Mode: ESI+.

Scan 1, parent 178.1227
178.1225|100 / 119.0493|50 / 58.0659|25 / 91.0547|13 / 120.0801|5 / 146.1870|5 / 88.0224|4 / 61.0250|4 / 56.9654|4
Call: The ion is C11H16NO+. (p = 1.00). It comes off at 2.0 min.
Chance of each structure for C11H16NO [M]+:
- 0.34 (3-formylphenyl)methyl-trimethylazanium, C[N+](C)(C)Cc1cccc(C=O)c1
- 0.27 (2-formylphenyl)methyl-trimethylazanium, C[N+](C)(C)Cc1ccccc1C=O
- 0.16 trimethyl(phenacyl)azanium, C[N+](C)(C)CC(=O)c1ccccc1
- 0.04 (4-formylphenyl)methyl-trimethylazanium, C[N+](C)(C)Cc1ccc(C=O)cc1
- 0.19 none of these
Fragment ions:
- 178.1225 C11H16NO+ precursor
- 120.0801 C8H10N+ (loss of C3H6O)
- 119.0493 C8H7O+ (loss of C3H9N)
- 91.0547 C7H7+ (loss of C4H9NO)
- 58.0659 C3H8N+

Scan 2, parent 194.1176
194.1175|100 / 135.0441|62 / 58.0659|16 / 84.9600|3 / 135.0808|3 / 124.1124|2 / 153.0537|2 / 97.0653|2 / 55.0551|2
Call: The ion is C11H16NO2+. (p = 1.00). It comes off at 3.2 min.
Chance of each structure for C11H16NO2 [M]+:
- 0.31 (4-carboxyphenyl)methyl-trimethylazanium, C[N+](C)(C)Cc1ccc(C(=O)O)cc1
- 0.05 (3-carboxyphenyl)methyl-trimethylazanium, C[N+](C)(C)Cc1cccc(C(=O)O)c1
- 0.64 none of these
Fragment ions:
- 194.1175 C11H16NO2+ precursor
- 135.0808 C9H11O+ (loss of C2H5NO)
- 135.0441 C8H7O2+ (loss of C3H9N)
- 58.0659 C3H8N+

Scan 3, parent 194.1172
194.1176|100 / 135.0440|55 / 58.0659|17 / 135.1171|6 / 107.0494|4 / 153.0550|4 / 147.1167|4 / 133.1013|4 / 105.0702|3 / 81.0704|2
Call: The ion is C11H16NO2+. (p = 1.00). It comes off at 4.4 min.
Chance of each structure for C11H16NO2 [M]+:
- 0.30 (4-carboxyphenyl)methyl-trimethylazanium, C[N+](C)(C)Cc1ccc(C(=O)O)cc1
- 0.70 none of these
Fragment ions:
- 194.1176 C11H16NO2+ precursor
- 135.1171 C10H15+ (loss of CHNO2)
- 135.0440 C8H7O2+ (loss of C3H9N)
- 133.1013 C10H13+ (loss of CH3NO2)
- 107.0494 C7H7O+ (loss of C4H9NO)
- 105.0702 C8H9+ (loss of C3H7NO2)
- 58.0659 C3H8N+

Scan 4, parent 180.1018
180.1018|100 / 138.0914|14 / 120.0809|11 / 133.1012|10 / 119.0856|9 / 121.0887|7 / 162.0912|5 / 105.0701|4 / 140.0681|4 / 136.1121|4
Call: The ion is C10H14NO2+. (p = 0.99). It comes off at 4.4 min.
Fragment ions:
- 180.1018 C10H14NO2+ precursor
- 162.0912 C10H12NO+ (loss of H2O)
- 138.0914 C8H12NO+ (loss of C2H2O)
- 136.1121 C9H14N+ (loss of CO2)
- 121.0887 C8H11N+•
- 120.0809 C8H10N+ (loss of C2H4O2)
- 119.0856 C9H11+ (loss of CH3NO2)
- 105.0701 C8H9+ (loss of C2H5NO2)

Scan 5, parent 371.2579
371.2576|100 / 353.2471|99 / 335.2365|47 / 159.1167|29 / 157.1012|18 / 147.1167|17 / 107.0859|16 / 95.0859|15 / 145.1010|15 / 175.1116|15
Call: The ion is C24H35O3+. (p = 1.00). It comes off at 4.8 min.
Fragment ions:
- 371.2576 C24H35O3+ precursor
- 353.2471 C24H33O2+ (loss of H2O)
- 335.2365 C24H31O+ (loss of 2 H2O)
- 175.1116 C12H15O+
- 159.1167 C12H15+
- 157.1012 C12H13+
- 147.1167 C11H15+
- 145.1010 C11H13+
- 107.0859 C8H11+
- 95.0859 C7H11+

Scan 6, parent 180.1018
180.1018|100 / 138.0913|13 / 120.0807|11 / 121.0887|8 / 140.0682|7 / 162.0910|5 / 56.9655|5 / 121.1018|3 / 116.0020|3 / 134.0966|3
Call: The ion is C10H14NO2+. (p = 0.99). It comes off at 4.9 min.
Fragment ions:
- 180.1018 C10H14NO2+ precursor
- 162.0910 C10H12NO+ (loss of H2O)
- 138.0913 C8H12NO+ (loss of C2H2O)
- 134.0966 C9H12N+ (loss of CH2O2)
- 121.1018 C9H13+ (loss of CHNO2)
- 121.0887 C8H11N+•
- 120.0807 C8H10N+ (loss of C2H4O2)

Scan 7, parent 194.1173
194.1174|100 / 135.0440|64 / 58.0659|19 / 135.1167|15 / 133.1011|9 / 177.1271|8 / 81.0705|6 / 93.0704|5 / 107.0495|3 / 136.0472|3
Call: The ion is C11H16NO2+. (p = 1.00). It comes off at 5.2 min.
Chance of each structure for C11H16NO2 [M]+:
- 0.30 (4-carboxyphenyl)methyl-trimethylazanium, C[N+](C)(C)Cc1ccc(C(=O)O)cc1
- 0.70 none of these
Fragment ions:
- 194.1174 C11H16NO2+ precursor
- 135.1167 C10H15+ (loss of CHNO2)
- 135.0440 C8H7O2+ (loss of C3H9N)
- 133.1011 C10H13+ (loss of CH3NO2)
- 107.0495 C7H7O+ (loss of C4H9NO)
- 93.0704 C7H9+
- 81.0705 C6H9+
- 58.0659 C3H8N+

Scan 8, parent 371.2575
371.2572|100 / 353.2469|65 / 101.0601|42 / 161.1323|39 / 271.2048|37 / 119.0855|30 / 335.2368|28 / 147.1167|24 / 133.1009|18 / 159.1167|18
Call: The ion is C24H35O3+. (p = 1.00). It comes off at 5.3 min.
Fragment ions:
- 371.2572 C24H35O3+ precursor
- 353.2469 C24H33O2+ (loss of H2O)
- 335.2368 C24H31O+ (loss of 2 H2O)
- 161.1323 C12H17+
- 159.1167 C12H15+
- 147.1167 C11H15+
- 133.1009 C10H13+
- 119.0855 C9H11+
- 101.0601 C5H9O2+

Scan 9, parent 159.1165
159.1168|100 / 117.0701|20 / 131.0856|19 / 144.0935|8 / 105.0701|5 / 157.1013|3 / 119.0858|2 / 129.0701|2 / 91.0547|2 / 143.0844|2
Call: The ion is C12H15+. Possibly formed in the source. (p = 1.00). It comes off at 5.8 min.
Fragment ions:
- 159.1168 C12H15+ precursor
- 144.0935 C11H12+•
- 131.0856 C10H11+ (loss of C2H4)
- 129.0701 C10H9+ (loss of C2H6)
- 119.0858 C9H11+ (loss of C3H4)
- 117.0701 C9H9+ (loss of C3H6)
- 105.0701 C8H9+ (loss of C4H6)
- 91.0547 C7H7+ (loss of C5H8)

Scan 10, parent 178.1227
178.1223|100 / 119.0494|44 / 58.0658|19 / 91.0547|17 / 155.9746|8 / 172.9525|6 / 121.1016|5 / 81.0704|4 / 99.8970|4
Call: The ion is C11H16NO+. (p = 1.00). It comes off at 5.9 min.
Chance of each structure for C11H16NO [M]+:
- 0.34 (3-formylphenyl)methyl-trimethylazanium, C[N+](C)(C)Cc1cccc(C=O)c1
- 0.27 (2-formylphenyl)methyl-trimethylazanium, C[N+](C)(C)Cc1ccccc1C=O
- 0.16 trimethyl(phenacyl)azanium, C[N+](C)(C)CC(=O)c1ccccc1
- 0.04 (4-formylphenyl)methyl-trimethylazanium, C[N+](C)(C)Cc1ccc(C=O)cc1
- 0.19 none of these
Fragment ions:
- 178.1223 C11H16NO+ precursor
- 121.1016 C9H13+ (loss of C2H3NO)
- 119.0494 C8H7O+ (loss of C3H9N)
- 91.0547 C7H7+ (loss of C4H9NO)
- 81.0704 C6H9+ (loss of C5H7NO)
- 58.0658 C3H8N+

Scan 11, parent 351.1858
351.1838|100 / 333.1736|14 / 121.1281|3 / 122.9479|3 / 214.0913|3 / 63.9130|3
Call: No confident match or formula. It comes off at 6.0 min.

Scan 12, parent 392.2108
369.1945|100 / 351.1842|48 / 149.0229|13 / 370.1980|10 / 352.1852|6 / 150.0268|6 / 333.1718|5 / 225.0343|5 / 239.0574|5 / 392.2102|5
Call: Unknown. It comes off at 6.0 min.

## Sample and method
Species: Rattus norvegicus
MS platform: Q Exactive
Study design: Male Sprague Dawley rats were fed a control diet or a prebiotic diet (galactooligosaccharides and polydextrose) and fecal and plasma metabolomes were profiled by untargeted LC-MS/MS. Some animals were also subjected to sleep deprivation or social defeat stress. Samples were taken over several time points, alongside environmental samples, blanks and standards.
Treatment: control diet
Material: feces
Method: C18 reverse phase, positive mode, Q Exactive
Extract: methanol-water methanol-water (1:1)
Time: time point 3
Sleep: sleep deprivation
Latitude and longitude as deposited: 42.06 N, 87.67 W
Strain: Sprague Dawley
Data set: ONR Primary - Stool and Plasma
